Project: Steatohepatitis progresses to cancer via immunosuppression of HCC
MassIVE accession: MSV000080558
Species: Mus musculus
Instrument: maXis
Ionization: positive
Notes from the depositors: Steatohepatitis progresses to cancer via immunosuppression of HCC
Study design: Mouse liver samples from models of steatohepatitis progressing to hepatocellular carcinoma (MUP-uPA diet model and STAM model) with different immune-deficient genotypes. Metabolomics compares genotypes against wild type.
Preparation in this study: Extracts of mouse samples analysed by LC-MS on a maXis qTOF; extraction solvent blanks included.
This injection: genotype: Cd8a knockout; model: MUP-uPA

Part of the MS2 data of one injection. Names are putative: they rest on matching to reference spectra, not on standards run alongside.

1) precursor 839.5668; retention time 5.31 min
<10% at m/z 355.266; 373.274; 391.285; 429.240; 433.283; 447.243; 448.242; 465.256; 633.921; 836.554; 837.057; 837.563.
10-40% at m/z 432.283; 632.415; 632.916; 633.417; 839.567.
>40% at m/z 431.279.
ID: Ion formula C48H80NaO10+; adduct and structure open. Class: Steroids and steroid derivatives.
Peak assignments: 355.266 C24H35O2+

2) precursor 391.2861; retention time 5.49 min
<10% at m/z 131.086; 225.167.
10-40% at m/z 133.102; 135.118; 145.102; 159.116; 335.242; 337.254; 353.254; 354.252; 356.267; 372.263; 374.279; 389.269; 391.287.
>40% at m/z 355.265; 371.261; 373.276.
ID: Ion formula C24H39O4+; adduct and structure open. Class: Steroids and steroid derivatives.
Peak assignments: 391.287 C24H39O4+ (precursor); 373.276 C24H37O3+; 355.265 C24H35O2+; 337.254 C24H33O+; 159.116 C12H15+; 145.102 C11H13+; 135.118 C10H15+; 133.102 C10H13+; 131.086 C10H11+

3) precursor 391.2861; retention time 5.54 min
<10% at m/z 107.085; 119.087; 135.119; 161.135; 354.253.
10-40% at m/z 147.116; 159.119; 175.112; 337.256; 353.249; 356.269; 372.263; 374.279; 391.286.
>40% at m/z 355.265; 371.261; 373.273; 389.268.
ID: Ion formula C24H39O4+; adduct and structure open. Class: Steroids and steroid derivatives.
Peak assignments: 391.286 C24H39O4+ (precursor); 373.273 C24H37O3+; 355.265 C24H35O2+; 337.256 C24H33O+; 175.112 C12H15O+; 159.119 C12H15+; 147.116 C11H15+; 119.087 C9H11+; 107.085 C8H11+

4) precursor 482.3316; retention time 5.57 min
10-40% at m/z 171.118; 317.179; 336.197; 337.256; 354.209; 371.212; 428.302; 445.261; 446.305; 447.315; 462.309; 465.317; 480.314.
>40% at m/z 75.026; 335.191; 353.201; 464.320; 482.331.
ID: Ion C27H48NO4S+, likely [M+H]+ of C27H47NO4S; structure open. Class: Steroids and steroid derivatives.
Peak assignments: 482.331 C27H48NO4S+ (precursor); 464.320 C27H46NO3S+; 446.305 C27H44NO2S+; 428.302 C27H42NOS+; 354.209 C19H32NO3S+; 336.197 C19H30NO2S+; 317.179 C16H29O4S+; 171.118 C13H15+; 75.026 C3H7S+
Chance of each structure for C27H47NO4S [M+H]+: CSCCNC(=O)CCC(C)C1CCC2C3C(O)C(O)C4CC(O)CCC4(C)C3CCC12C (0.26); CSCCNC(=O)CCC(C)C1CCC2C3C(O)CC4CC(O)CCC4(C)C3CC(O)C12C (0.11); CSCCNC1CCC2(C)C(C1)CC(O)C1C2CC(O)C2(C)C(C(C)CCC(=O)O)CCC12 (0.07); something else (0.56)

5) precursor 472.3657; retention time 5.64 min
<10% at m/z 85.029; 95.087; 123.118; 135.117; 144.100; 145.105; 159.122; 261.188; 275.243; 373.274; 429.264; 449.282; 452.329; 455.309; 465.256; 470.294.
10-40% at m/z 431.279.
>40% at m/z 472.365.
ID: acylcarnitine; CAR 19:1;O2; C26H49NO6; [M+H]+. Only the carbons, unsaturation and extra oxygens of the chain are known.
Peak assignments: 472.365 C26H50NO6+ (precursor); 373.274 C24H37O3+; 144.100 C7H14NO2+; 135.117 C10H15+; 123.118 C9H15+; 95.087 C7H11+; 85.029 C4H5O2+

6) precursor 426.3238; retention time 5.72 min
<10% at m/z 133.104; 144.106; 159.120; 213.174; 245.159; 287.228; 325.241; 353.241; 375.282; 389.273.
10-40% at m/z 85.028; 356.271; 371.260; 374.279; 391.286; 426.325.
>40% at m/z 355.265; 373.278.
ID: Ion formula C24H44NO5+; adduct and structure open. Class: Steroids and steroid derivatives.
Peak assignments: 391.286 C24H39O4+; 355.265 C24H35O2+; 85.028 C4H5O2+

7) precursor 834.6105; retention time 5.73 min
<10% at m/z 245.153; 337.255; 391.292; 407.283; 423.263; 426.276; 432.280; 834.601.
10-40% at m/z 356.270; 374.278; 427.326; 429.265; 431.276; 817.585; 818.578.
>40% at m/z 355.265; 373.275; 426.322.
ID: Ion formula C48H84NO10+; adduct and structure open. Class: Steroids and steroid derivatives.
Peak assignments: 834.601 C48H84NO10+ (precursor); 818.578 C47H80NO10+; 817.585 C48H81O10+; 426.322 C24H44NO5+; 373.275 C24H37O3+; 355.265 C24H35O2+; 245.153 C16H21O2+

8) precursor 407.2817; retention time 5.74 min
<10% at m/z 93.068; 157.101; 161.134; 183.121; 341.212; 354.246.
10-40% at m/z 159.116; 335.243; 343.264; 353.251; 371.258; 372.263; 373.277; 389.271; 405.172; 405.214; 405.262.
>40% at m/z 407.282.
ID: Ion formula C24H39O5+; adduct and structure open. Class: Steroids and steroid derivatives.
Peak assignments: 407.282 C24H39O5+ (precursor); 389.271 C24H37O4+; 371.258 C24H35O3+; 353.251 C24H33O2+; 343.264 C23H35O2+; 341.212 C22H29O3+; 161.134 C12H17+; 159.116 C12H15+; 157.101 C12H13+

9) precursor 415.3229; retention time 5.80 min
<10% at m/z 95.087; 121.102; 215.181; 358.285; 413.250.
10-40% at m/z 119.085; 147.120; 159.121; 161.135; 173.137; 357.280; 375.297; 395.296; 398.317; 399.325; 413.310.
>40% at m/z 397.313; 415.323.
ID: Ion formula C27H43O3+; adduct and structure open. Class: Steroids and steroid derivatives.
Peak assignments: 415.323 C27H43O3+ (precursor); 397.313 C27H41O2+; 357.280 C24H37O2+; 215.181 C16H23+; 121.102 C9H13+; 119.085 C9H11+; 95.087 C7H11+

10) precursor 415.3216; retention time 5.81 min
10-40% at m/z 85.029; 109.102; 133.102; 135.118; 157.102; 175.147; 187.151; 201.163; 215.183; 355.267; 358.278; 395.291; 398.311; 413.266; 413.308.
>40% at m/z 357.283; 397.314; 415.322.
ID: Ion formula C27H43O3+; adduct and structure open. Class: Steroids and steroid derivatives.
Peak assignments: 415.322 C27H43O3+ (precursor); 397.314 C27H41O2+; 357.283 C24H37O2+; 355.267 C24H35O2+; 201.163 C15H21+; 175.147 C13H19+; 157.102 C12H13+; 135.118 C10H15+; 133.102 C10H13+; 109.102 C8H13+; 85.029 C4H5O2+

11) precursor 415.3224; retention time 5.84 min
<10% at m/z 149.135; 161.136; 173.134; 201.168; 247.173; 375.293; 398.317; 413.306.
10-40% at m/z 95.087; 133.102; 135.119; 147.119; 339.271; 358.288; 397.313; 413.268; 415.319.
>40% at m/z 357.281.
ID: Ion formula C27H43O3+; adduct and structure open. Class: Steroids and steroid derivatives.
Peak assignments: 415.319 C27H43O3+ (precursor); 397.313 C27H41O2+; 375.293 C24H39O3+; 357.281 C24H37O2+; 339.271 C24H35O+; 173.134 C13H17+; 133.102 C10H13+; 95.087 C7H11+

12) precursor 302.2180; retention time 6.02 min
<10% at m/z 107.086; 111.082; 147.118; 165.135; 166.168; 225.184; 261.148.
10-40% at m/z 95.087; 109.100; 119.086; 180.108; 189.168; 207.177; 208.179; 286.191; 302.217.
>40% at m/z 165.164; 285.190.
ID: Ion formula C16H32NO2S+; adduct and structure open.
Peak assignments: 302.217 C16H32NO2S+ (precursor); 285.190 C16H29O2S+; 225.184 C14H25O2+; 189.168 C11H25S+; 165.164 C12H21+; 147.118 C11H15+; 119.086 C9H11+; 111.082 C7H11O+; 109.100 C8H13+; 107.086 C8H11+; 95.087 C7H11+

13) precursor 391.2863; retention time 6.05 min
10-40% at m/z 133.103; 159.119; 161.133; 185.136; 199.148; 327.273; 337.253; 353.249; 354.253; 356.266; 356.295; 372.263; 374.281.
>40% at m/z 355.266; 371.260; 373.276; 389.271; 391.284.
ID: Ion formula C24H39O4+; adduct and structure open. Class: Steroids and steroid derivatives.
Peak assignments: 391.284 C24H39O4+ (precursor); 373.276 C24H37O3+; 355.266 C24H35O2+; 337.253 C24H33O+; 199.148 C15H19+; 161.133 C12H17+

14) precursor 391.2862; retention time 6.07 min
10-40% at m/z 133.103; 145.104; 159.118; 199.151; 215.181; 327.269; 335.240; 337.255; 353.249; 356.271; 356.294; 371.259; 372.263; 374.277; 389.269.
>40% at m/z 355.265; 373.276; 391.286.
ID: Ion formula C24H39O4+; adduct and structure open. Class: Steroids and steroid derivatives.
Peak assignments: 391.286 C24H39O4+ (precursor); 373.276 C24H37O3+; 355.265 C24H35O2+; 337.255 C24H33O+; 327.269 C23H35O+; 215.181 C16H23+; 159.118 C12H15+

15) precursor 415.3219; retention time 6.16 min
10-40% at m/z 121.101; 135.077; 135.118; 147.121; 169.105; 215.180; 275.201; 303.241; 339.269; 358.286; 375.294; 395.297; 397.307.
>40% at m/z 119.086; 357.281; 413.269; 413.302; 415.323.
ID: Ion formula C27H43O3+; adduct and structure open.
Peak assignments: 415.323 C27H43O3+ (precursor); 397.307 C27H41O2+; 357.281 C24H37O2+; 339.269 C24H35O+; 275.201 C18H27O2+; 215.180 C16H23+; 135.118 C10H15+; 121.101 C9H13+; 119.086 C9H11+

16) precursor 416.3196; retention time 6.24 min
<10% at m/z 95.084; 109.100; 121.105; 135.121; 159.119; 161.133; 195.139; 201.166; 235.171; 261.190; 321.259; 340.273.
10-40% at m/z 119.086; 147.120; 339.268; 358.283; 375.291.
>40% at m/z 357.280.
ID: Ion formula C26H42NO3+; adduct and structure open. Class: Steroids and steroid derivatives.
Peak assignments: 375.291 C24H39O3+; 357.280 C24H37O2+; 339.268 C24H35O+; 321.259 C24H33+; 235.171 C15H23O2+; 195.139 C12H19O2+; 161.133 C12H17+; 119.086 C9H11+; 109.100 C8H13+; 95.084 C7H11+

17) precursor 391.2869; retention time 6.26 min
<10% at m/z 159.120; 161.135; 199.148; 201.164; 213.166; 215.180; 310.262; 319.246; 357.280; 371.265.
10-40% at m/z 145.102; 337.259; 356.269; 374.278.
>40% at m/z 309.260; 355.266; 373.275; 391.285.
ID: Formula C24H38O4, ion [M+H]+. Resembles 12-Ketolithocholic acid (C1(O)CCC2(C)C(CCC3C2CC(=O)C2(C)C(C(C)CCC(=O)O)CCC32)C1) but not peak for peak; possibly an isomer. (Steroids and steroid derivatives).
Peak assignments: 391.285 C24H39O4+ (precursor); 373.275 C24H37O3+; 355.266 C24H35O2+; 309.260 C23H33+; 215.180 C16H23+; 213.166 C16H21+; 201.164 C15H21+; 199.148 C15H19+; 145.102 C11H13+

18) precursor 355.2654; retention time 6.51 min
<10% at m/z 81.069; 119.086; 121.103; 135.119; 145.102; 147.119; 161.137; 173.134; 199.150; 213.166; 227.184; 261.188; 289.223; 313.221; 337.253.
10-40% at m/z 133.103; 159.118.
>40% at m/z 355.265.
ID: Ion formula C24H35O2+; adduct and structure open.
Peak assignments: 355.265 C24H35O2+ (precursor); 337.253 C24H33O+; 213.166 C16H21+; 199.150 C15H19+; 173.134 C13H17+; 159.118 C12H15+; 145.102 C11H13+; 133.103 C10H13+; 119.086 C9H11+; 81.069 C6H9+

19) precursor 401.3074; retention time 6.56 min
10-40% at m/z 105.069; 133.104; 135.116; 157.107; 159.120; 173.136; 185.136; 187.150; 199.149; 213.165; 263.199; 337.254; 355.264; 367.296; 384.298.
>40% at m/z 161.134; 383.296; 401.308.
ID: Ion formula C26H41O3+; adduct and structure open. Class: Steroids and steroid derivatives.
Peak assignments: 401.308 C26H41O3+ (precursor); 383.296 C26H39O2+; 355.264 C24H35O2+; 337.254 C24H33O+; 263.199 C17H27O2+; 213.165 C16H21+; 199.149 C15H19+; 187.150 C14H19+; 161.134 C12H17+; 135.116 C10H15+; 105.069 C8H9+

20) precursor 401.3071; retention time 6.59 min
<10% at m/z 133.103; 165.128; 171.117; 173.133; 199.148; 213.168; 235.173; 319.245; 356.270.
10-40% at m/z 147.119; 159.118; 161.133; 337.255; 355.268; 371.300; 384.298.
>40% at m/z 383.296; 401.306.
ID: Ion formula C26H41O3+; adduct and structure open. Class: Steroids and steroid derivatives.
Peak assignments: 401.306 C26H41O3+ (precursor); 383.296 C26H39O2+; 337.255 C24H33O+; 319.245 C24H31+; 199.148 C15H19+; 173.133 C13H17+; 171.117 C13H15+; 165.128 C11H17O+; 161.133 C12H17+; 159.118 C12H15+; 147.119 C11H15+; 133.103 C10H13+
